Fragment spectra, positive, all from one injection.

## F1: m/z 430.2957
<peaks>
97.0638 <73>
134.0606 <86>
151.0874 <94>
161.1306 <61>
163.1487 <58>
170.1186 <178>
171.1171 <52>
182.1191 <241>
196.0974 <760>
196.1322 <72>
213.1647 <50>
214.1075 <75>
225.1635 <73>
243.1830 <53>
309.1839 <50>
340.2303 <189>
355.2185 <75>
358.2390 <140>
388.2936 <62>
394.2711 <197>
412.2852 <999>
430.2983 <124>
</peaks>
[M+H]+ of C26H39NO4; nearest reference CCC(C)c1c(O)c(C(=O)C2C3C(C)CC(C)CC3C=CC2C2(C)OC2C)c(O)n1C, or a close isomer. Observed at 8.5 min.
Assigned peaks: m/z 97.0638 C6H9O+; m/z 163.1487 C12H19+; m/z 170.1186 C9H16NO2+; m/z 171.1171 C13H15+; m/z 182.1191 C10H16NO2+; m/z 196.0974 C10H14NO3+; m/z 196.1322 C11H18NO2+; m/z 213.1647 C16H21+; m/z 214.1075 C10H16NO4+; m/z 225.1635 C17H21+; m/z 340.2303 C22H30NO2+; m/z 358.2390 C22H32NO3+; m/z 394.2711 C26H36NO2+; m/z 412.2852 C26H38NO3+; m/z 430.2983 C26H40NO4+ precursor

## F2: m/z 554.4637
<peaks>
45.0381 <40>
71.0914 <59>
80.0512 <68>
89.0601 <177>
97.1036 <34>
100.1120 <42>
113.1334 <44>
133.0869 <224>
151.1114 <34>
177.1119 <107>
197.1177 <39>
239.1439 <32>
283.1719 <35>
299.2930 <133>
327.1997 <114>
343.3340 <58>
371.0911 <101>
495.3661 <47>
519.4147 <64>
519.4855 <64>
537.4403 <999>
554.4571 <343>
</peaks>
Likely formula C29H60O8 ([M+NH4]+, ion C29H64NO8+). Likely class: Organooxygen compounds. Observed at 9.0 min.
Assigned peaks: m/z 113.1334 C8H17+; m/z 299.2930 C19H39O2+; m/z 327.1997 C14H31O8+; m/z 537.4403 C29H61O8+
Ranked candidates for C29H60O8 [M+NH4]+: CCCCCCCCCCCCCCCOCCOCCOCCOCCOCCOCCOCCO 0.51; CC(C)CCCC(C)CCCC(C)CCOCCOCCOCCOCCOCCOCCOCCO 0.05; other 0.44

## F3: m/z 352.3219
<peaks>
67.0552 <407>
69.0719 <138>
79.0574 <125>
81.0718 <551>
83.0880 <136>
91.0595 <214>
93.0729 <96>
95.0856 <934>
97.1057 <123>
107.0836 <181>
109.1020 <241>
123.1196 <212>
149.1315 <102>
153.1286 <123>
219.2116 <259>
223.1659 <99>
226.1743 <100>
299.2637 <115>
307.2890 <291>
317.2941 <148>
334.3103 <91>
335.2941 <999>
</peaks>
The ion is C22H42NO2+. Likely class: Fatty Acyls. Observed at 8.2 min.
Assigned peaks: m/z 67.0552 C5H7+; m/z 95.0856 C7H11+; m/z 109.1020 C8H13+; m/z 149.1315 C11H17+; m/z 153.1286 C10H17O+; m/z 219.2116 C16H27+; m/z 334.3103 C22H40NO+; m/z 335.2941 C22H39O2+

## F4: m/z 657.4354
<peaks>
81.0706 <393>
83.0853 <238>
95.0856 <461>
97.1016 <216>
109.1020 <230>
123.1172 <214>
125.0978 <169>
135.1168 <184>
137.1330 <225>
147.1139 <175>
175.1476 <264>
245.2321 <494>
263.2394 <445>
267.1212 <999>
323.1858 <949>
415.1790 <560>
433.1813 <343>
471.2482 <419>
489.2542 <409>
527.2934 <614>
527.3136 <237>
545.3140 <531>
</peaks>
The ion is C39H61O8+. Another ion of the same compound would help confirm this. Observed at 8.3 min.
Assigned peaks: m/z 81.0706 C6H9+; m/z 83.0853 C6H11+; m/z 95.0856 C7H11+; m/z 97.1016 C7H13+; m/z 109.1020 C8H13+; m/z 123.1172 C9H15+; m/z 125.0978 C8H13O+; m/z 135.1168 C10H15+; m/z 137.1330 C10H17+; m/z 175.1476 C13H19+; m/z 263.2394 C18H31O+; m/z 267.1212 C14H19O5+; m/z 323.1858 C18H27O5+; m/z 415.1790 C23H27O7+; m/z 545.3140 C31H45O8+

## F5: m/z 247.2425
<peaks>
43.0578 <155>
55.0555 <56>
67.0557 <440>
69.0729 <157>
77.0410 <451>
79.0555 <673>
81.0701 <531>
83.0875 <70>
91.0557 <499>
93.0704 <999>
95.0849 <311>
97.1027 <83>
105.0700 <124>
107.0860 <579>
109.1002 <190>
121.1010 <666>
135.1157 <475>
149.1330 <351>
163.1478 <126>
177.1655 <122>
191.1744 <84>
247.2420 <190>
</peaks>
The ion is C18H31+. Observed at 8.8 min.
Assigned peaks: m/z 55.0555 C4H7+; m/z 67.0557 C5H7+; m/z 79.0555 C6H7+; m/z 81.0701 C6H9+; m/z 91.0557 C7H7+; m/z 93.0704 C7H9+; m/z 95.0849 C7H11+; m/z 97.1027 C7H13+; m/z 105.0700 C8H9+; m/z 107.0860 C8H11+; m/z 109.1002 C8H13+; m/z 121.1010 C9H13+; m/z 135.1157 C10H15+; m/z 149.1330 C11H17+; m/z 163.1478 C12H19+; m/z 177.1655 C13H21+; m/z 247.2420 C18H31+ precursor
Ranked candidates: octadeca-7,9,12-trien-6-ol, CCCCCC=CCC=CC=CC(O)CCCCC as [M+H-H2O]+ 0.12; octadeca-9,12,15-trien-8-ol, CCC=CCC=CCC=CC(O)CCCCCCC as [M+H-H2O]+ 0.05; octadeca-3,6,9,12-tetraene, CCC=CCC=CCC=CCC=CCCCCC as [M+H]+ 0.03; other 0.80

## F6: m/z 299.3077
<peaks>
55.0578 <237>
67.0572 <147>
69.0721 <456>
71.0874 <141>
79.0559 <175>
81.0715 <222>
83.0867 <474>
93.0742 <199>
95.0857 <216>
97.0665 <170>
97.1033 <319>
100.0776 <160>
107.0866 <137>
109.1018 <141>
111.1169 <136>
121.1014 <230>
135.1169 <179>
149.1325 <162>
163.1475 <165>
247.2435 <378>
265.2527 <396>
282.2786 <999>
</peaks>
Likely formula C18H38N2O ([M+H]+, ion C18H39N2O+). Likely class: Fatty Acyls. Observed at 8.8 min.
Assigned peaks: m/z 79.0559 C6H7+; m/z 81.0715 C6H9+; m/z 83.0867 C6H11+; m/z 95.0857 C7H11+; m/z 97.0665 C6H9O+; m/z 107.0866 C8H11+; m/z 109.1018 C8H13+; m/z 111.1169 C8H15+; m/z 121.1014 C9H13+; m/z 135.1169 C10H15+; m/z 149.1325 C11H17+; m/z 163.1475 C12H19+; m/z 282.2786 C18H36NO+

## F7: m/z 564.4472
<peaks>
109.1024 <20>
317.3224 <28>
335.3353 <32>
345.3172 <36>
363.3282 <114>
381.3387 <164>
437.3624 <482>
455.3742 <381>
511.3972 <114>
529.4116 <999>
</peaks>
Likely formula C30H58O8 ([M+NH4]+, ion C30H62NO8+). Likely class: Glycerolipids. Observed at 8.7 min.
Assigned peaks: m/z 437.3624 C27H49O4+; m/z 455.3742 C27H51O5+; m/z 511.3972 C30H55O6+; m/z 529.4116 C30H57O7+
Ranked candidates for C30H58O8 [M+NH4]+: bis(2,3-dihydroxypropyl) tetracosanedioate, O=C(CCCCCCCCCCCCCCCCCCCCCCC(=O)OCC(O)CO)OCC(O)CO 0.49; O=C(CCCCCCCCCCCCCCCCCCCCCCC(=O)OC(CO)CO)OC(CO)CO (in silico) 0.03; other 0.48

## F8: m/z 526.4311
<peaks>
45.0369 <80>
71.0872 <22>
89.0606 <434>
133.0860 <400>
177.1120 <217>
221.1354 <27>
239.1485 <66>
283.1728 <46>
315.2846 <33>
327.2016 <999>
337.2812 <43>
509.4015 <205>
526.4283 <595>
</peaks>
Likely formula C27H56O8 ([M+NH4]+, ion C27H60NO8+). Likely class: Organooxygen compounds. Observed at 8.2 min.
Assigned peaks: m/z 239.1485 C10H23O6+; m/z 327.2016 C14H31O8+; m/z 509.4015 C27H57O8+; m/z 526.4283 C27H60NO8+ precursor

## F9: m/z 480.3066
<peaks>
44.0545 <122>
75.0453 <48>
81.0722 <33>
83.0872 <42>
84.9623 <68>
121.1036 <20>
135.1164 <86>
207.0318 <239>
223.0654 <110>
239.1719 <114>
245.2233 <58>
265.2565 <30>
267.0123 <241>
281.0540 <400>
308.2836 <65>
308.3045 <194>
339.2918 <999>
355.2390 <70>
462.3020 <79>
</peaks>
Level 3: LPE 18:1 | C23H46NO7P | [M+H]+. Observed at 8.4 min.
Assigned peaks: m/z 75.0453 C3H7O2+; m/z 83.0872 C6H11+; m/z 135.1164 C10H15+; m/z 339.2918 C21H39O3+; m/z 355.2390 C20H36O3P+; m/z 462.3020 C23H45NO6P+

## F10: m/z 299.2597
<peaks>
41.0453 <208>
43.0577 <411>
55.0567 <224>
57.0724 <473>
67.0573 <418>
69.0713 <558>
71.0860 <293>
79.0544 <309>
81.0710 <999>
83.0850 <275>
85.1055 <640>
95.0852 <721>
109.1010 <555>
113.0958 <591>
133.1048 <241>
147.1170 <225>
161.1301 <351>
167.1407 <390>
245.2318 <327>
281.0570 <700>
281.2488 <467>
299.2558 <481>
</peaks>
The ion is C18H35O3+. Observed at 7.9 min.
Assigned peaks: m/z 69.0713 C5H9+; m/z 71.0860 C5H11+; m/z 79.0544 C6H7+; m/z 81.0710 C6H9+; m/z 83.0850 C6H11+; m/z 95.0852 C7H11+; m/z 109.1010 C8H13+; m/z 113.0958 C7H13O+; m/z 147.1170 C11H15+; m/z 281.2488 C18H33O2+; m/z 299.2558 C18H35O3+ precursor
Ranked candidates: FA 18:1+1O, CCCCCCCCC1OC1CCCCCCCC(=O)O as [M+H]+ 0.26; 9,10-Dihydroxystearic acid, CCCCCCCCC(O)C(O)CCCCCCCC(=O)O as [M+H-H2O]+ 0.09; 12-Oxooctadecanoic acid, CCCCCCC(=O)CCCCCCCCCCC(=O)O as [M+H]+ 0.08; 10-Oxooctadecanoic acid, CCCCCCCCC(=O)CCCCCCCCC(=O)O as [M+H]+ 0.05; other 0.52

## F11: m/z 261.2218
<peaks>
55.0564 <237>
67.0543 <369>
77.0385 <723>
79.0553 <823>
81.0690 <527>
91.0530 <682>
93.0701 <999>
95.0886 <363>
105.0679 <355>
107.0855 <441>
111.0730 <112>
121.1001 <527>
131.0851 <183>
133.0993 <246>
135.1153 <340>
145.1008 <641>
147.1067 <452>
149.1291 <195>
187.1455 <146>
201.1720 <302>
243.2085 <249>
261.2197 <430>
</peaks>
The ion is C18H29O+. Observed at 8.0 min.
Assigned peaks: m/z 67.0543 C5H7+; m/z 77.0385 C6H5+; m/z 79.0553 C6H7+; m/z 81.0690 C6H9+; m/z 91.0530 C7H7+; m/z 93.0701 C7H9+; m/z 107.0855 C8H11+; m/z 121.1001 C9H13+; m/z 131.0851 C10H11+; m/z 145.1008 C11H13+; m/z 261.2197 C18H29O+ precursor

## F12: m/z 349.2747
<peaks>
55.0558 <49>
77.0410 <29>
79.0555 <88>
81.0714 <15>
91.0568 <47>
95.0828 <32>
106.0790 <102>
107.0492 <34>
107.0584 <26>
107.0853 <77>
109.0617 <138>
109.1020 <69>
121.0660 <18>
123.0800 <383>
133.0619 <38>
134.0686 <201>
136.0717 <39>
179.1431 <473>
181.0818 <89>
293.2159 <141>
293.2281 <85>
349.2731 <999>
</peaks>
The ion is C22H37O3+. Observed at 7.9 min.
Assigned peaks: m/z 55.0558 C4H7+; m/z 79.0555 C6H7+; m/z 107.0492 C7H7O+; m/z 107.0853 C8H11+; m/z 109.1020 C8H13+; m/z 123.0800 C8H11O+; m/z 179.1431 C12H19O+; m/z 349.2731 C22H37O3+ precursor
Ranked candidates for C22H36O3 [M+H]+: 12,15-Epoxy-13,14-dimethyleicosa-10,12,14-trienoic acid, CCCCCc1oc(C=CCCCCCCCCC(=O)O)c(C)c1C 0.34; other 0.66

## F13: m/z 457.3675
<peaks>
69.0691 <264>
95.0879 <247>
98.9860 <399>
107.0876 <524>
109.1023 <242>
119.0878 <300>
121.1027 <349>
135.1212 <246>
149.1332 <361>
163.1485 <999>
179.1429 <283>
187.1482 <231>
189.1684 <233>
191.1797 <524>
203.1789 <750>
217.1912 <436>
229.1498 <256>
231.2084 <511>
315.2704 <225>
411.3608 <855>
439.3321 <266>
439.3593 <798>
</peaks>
The ion is C30H49O3+. Likely class: Prenol lipids. Observed at 8.5 min.
Assigned peaks: m/z 69.0691 C5H9+; m/z 109.1023 C8H13+; m/z 121.1027 C9H13+; m/z 149.1332 C11H17+; m/z 163.1485 C12H19+; m/z 179.1429 C12H19O+; m/z 187.1482 C14H19+; m/z 191.1797 C14H23+; m/z 203.1789 C15H23+; m/z 315.2704 C22H35O+; m/z 411.3608 C29H47O+; m/z 439.3593 C30H47O2+

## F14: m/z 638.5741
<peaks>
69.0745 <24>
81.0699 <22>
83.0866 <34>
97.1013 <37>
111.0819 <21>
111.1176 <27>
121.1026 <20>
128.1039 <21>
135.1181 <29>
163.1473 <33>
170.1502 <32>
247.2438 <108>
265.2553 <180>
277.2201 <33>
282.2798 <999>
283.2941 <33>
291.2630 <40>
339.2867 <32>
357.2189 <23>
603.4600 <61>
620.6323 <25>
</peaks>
The ion is C39H76NO5+. Likely class: Glycerolipids. Observed at 9.0 min.
Assigned peaks: m/z 247.2438 C18H31+; m/z 265.2553 C18H33O+; m/z 282.2798 C18H36NO+

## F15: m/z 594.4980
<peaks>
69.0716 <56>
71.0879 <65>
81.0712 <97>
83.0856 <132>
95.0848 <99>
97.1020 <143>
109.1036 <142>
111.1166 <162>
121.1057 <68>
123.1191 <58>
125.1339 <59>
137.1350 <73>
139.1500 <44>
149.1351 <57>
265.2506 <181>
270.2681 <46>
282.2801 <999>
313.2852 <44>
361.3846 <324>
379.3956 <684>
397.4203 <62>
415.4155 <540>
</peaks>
The ion is C32H68NO8+. Observed at 8.9 min.
Assigned peaks: m/z 69.0716 C5H9+; m/z 81.0712 C6H9+; m/z 83.0856 C6H11+; m/z 95.0848 C7H11+; m/z 97.1020 C7H13+; m/z 111.1166 C8H15+; m/z 125.1339 C9H17+; m/z 139.1500 C10H19+; m/z 265.2506 C18H33O+; m/z 282.2801 C18H36NO+; m/z 415.4155 C26H55O3+

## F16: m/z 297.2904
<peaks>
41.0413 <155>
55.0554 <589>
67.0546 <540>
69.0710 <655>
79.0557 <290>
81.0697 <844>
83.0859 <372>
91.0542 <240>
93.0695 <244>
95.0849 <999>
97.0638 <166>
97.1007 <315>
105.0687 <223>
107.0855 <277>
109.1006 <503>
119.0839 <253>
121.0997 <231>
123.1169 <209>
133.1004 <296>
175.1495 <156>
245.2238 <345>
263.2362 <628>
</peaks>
Ion formula probably C18H37N2O+. Another ion of the same compound would help confirm this. Observed at 8.4 min.
Assigned peaks: m/z 55.0554 C4H7+; m/z 67.0546 C5H7+; m/z 69.0710 C5H9+; m/z 79.0557 C6H7+; m/z 81.0697 C6H9+; m/z 83.0859 C6H11+; m/z 91.0542 C7H7+; m/z 93.0695 C7H9+; m/z 95.0849 C7H11+; m/z 97.0638 C6H9O+; m/z 97.1007 C7H13+; m/z 105.0687 C8H9+; m/z 107.0855 C8H11+; m/z 109.1006 C8H13+; m/z 123.1169 C9H15+; m/z 133.1004 C10H13+

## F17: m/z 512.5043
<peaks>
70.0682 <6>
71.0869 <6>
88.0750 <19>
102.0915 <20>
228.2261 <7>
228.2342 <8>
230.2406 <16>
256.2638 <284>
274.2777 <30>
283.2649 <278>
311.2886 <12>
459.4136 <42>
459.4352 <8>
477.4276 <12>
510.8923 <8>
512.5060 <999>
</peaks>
The ion is C32H66NO3+. Observed at 9.0 min.
Assigned peaks: m/z 88.0750 C4H10NO+; m/z 102.0915 C5H12NO+; m/z 256.2638 C16H34NO+; m/z 283.2649 C18H35O2+; m/z 512.5060 C32H66NO3+ precursor

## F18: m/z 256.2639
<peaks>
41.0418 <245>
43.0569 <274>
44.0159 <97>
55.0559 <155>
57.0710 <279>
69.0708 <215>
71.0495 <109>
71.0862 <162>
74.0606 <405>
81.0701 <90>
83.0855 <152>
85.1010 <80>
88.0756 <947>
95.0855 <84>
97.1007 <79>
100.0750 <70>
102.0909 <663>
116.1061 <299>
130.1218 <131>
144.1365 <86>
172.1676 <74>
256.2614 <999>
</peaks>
The ion is C16H34NO+. Likely class: Fatty Acyls. Possibly formed in the source. Observed at 8.7 min.
Assigned peaks: m/z 55.0559 C4H7+; m/z 57.0710 C4H9+; m/z 69.0708 C5H9+; m/z 71.0495 C4H7O+; m/z 71.0862 C5H11+; m/z 74.0606 C3H8NO+; m/z 81.0701 C6H9+; m/z 83.0855 C6H11+; m/z 85.1010 C6H13+; m/z 88.0756 C4H10NO+; m/z 95.0855 C7H11+; m/z 97.1007 C7H13+; m/z 100.0750 C5H10NO+; m/z 102.0909 C5H12NO+; m/z 116.1061 C6H14NO+; m/z 130.1218 C7H16NO+; m/z 256.2614 C16H34NO+ precursor

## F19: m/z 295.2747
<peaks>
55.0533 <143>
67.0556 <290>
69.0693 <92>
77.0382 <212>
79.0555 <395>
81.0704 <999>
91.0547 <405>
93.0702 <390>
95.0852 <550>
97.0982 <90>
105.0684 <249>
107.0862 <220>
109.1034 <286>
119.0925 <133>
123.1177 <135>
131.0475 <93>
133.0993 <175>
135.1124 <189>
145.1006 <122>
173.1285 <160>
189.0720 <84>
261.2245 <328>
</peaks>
The ion is C18H35N2O+. Another ion of the same compound would help confirm this. Observed at 8.0 min.
Assigned peaks: m/z 55.0533 C4H7+; m/z 67.0556 C5H7+; m/z 69.0693 C5H9+; m/z 77.0382 C6H5+; m/z 79.0555 C6H7+; m/z 81.0704 C6H9+; m/z 91.0547 C7H7+; m/z 93.0702 C7H9+; m/z 95.0852 C7H11+; m/z 107.0862 C8H11+; m/z 123.1177 C9H15+; m/z 145.1006 C11H13+

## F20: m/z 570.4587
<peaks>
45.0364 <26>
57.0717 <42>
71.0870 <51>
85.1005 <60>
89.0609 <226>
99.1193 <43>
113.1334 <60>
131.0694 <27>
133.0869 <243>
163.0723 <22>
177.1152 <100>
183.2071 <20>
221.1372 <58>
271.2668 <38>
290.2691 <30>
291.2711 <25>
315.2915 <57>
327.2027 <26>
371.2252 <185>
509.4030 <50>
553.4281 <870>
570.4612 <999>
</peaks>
Likely formula C29H60O9 ([M+NH4]+, ion C29H64NO9+). Likely class: Organooxygen compounds. Observed at 7.9 min.
Assigned peaks: m/z 71.0870 C5H11+; m/z 85.1005 C6H13+; m/z 89.0609 C4H9O2+; m/z 113.1334 C8H17+; m/z 133.0869 C6H13O3+; m/z 221.1372 C10H21O5+; m/z 371.2252 C16H35O9+; m/z 509.4030 C27H57O8+; m/z 553.4281 C29H61O9+; m/z 570.4612 C29H64NO9+ precursor
Ranked candidates for C29H60O9 [M+NH4]+: CCCCCCCCCCCCCOCCOCCOCCOCCOCCOCCOCCOCCO 0.33; CC(C)CCCCCCCCCCOCCOCCOCCOCCOCCOCCOCCOCCO 0.07; other 0.60

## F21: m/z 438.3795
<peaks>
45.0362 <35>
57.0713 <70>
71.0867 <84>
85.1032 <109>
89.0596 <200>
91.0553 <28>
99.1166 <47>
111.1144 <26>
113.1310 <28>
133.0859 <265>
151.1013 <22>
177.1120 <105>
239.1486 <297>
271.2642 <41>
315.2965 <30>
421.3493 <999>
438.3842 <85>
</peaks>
Likely formula C23H48O6 ([M+NH4]+, ion C23H52NO6+). Likely class: Organooxygen compounds. Observed at 7.9 min.
Assigned peaks: m/z 57.0713 C4H9+; m/z 71.0867 C5H11+; m/z 99.1166 C7H15+; m/z 239.1486 C10H23O6+; m/z 421.3493 C23H49O6+; m/z 438.3842 C23H52NO6+ precursor
Ranked candidates for C23H48O6 [M+NH4]+: 2-[2-[2-[2-(2-tridecoxyethoxy)ethoxy]ethoxy]ethoxy]ethanol, CCCCCCCCCCCCCOCCOCCOCCOCCOCCO 0.13; CC(C)CCCCCCCCCCOCCOCCOCCOCCOCCO 0.09; CCCCCCCCCCC(C)COCCOCCOCCOCCOCCO (in silico) 0.03; other 0.75

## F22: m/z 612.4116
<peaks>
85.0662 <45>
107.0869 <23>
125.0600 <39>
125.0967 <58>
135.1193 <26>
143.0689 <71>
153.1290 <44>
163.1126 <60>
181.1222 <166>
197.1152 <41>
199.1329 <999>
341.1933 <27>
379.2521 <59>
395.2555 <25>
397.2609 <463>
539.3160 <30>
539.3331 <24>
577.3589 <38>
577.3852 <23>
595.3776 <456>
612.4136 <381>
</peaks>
Likely formula C33H54O9 ([M+NH4]+, ion C33H58NO9+). Likely class: Macrolides and analogues. Observed at 8.2 min.
Assigned peaks: m/z 85.0662 C5H9O+; m/z 125.0967 C8H13O+; m/z 153.1290 C10H17O+; m/z 163.1126 C11H15O+; m/z 181.1222 C11H17O2+; m/z 199.1329 C11H19O3+; m/z 379.2521 C22H35O5+; m/z 397.2609 C22H37O6+; m/z 612.4136 C33H58NO9+ precursor
Ranked candidates for C33H54O9 [M+NH4]+: CCC1CC2CCC(O2)C(C)C(=O)OC(CC)CC2CCC(O2)C(C)C(=O)OC(CC)CC2CCC(O2)C(C)C(=O)O1 (in silico) 0.15; other 0.85

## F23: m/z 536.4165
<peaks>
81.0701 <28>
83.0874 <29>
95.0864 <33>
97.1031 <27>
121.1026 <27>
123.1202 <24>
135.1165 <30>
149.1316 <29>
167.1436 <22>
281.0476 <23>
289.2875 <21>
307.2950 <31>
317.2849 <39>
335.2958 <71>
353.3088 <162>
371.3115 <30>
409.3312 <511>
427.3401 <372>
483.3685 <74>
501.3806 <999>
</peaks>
Likely formula C28H54O8 ([M+NH4]+, ion C28H58NO8+). Likely class: Glycerolipids. Observed at 8.1 min.
Assigned peaks: m/z 409.3312 C25H45O4+; m/z 427.3401 C25H47O5+; m/z 483.3685 C28H51O6+; m/z 501.3806 C28H53O7+
Ranked candidates for C28H54O8 [M+NH4]+: O=C(CCCCCCCCCCCCCCCCCCCCC(=O)OCC(O)CO)OCC(O)CO (in silico) 0.15; O=C(CCCCCCCCCCCCCCCCCCCCC(=O)OC(CO)CO)OC(CO)CO (in silico) 0.05; CC(C)CCCCCCCCCCCCCCCC(CC(=O)OCC(O)CO)C(=O)OCC(O)CO 0.05; other 0.75

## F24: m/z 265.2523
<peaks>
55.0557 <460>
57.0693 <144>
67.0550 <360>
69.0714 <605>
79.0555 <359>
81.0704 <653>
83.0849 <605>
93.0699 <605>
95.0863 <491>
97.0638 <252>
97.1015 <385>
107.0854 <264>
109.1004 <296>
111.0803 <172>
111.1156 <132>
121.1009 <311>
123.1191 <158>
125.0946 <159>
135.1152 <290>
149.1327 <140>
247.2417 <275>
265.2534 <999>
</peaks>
The ion is C18H33O+. Likely class: Fatty Acyls. Observed at 8.9 min.
Assigned peaks: m/z 55.0557 C4H7+; m/z 57.0693 C4H9+; m/z 67.0550 C5H7+; m/z 69.0714 C5H9+; m/z 79.0555 C6H7+; m/z 81.0704 C6H9+; m/z 83.0849 C6H11+; m/z 93.0699 C7H9+; m/z 95.0863 C7H11+; m/z 97.0638 C6H9O+; m/z 97.1015 C7H13+; m/z 107.0854 C8H11+; m/z 109.1004 C8H13+; m/z 111.0803 C7H11O+; m/z 111.1156 C8H15+; m/z 121.1009 C9H13+; m/z 149.1327 C11H17+; m/z 247.2417 C18H31+; m/z 265.2534 C18H33O+ precursor

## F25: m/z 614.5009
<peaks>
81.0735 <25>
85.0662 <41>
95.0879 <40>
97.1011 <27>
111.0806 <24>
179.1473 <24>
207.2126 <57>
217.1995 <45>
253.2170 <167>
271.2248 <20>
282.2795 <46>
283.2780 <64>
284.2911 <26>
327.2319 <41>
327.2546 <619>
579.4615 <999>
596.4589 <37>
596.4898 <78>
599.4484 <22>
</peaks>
Likely formula C35H64O7 ([M+NH4]+, ion C35H68NO7+). Likely class: Glycerolipids. Observed at 8.9 min.
Assigned peaks: m/z 85.0662 C5H9O+; m/z 207.2126 C15H27+; m/z 253.2170 C16H29O2+; m/z 282.2795 C18H36NO+; m/z 327.2319 C22H31O2+; m/z 327.2546 C19H35O4+; m/z 579.4615 C35H63O6+; m/z 596.4898 C35H66NO6+

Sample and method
Source given for the study: unidentified soil organisms
MS platform: TripleTOF 5600
Run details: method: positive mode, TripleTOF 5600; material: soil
Title: Nitrogen deposition soil samples
Accession: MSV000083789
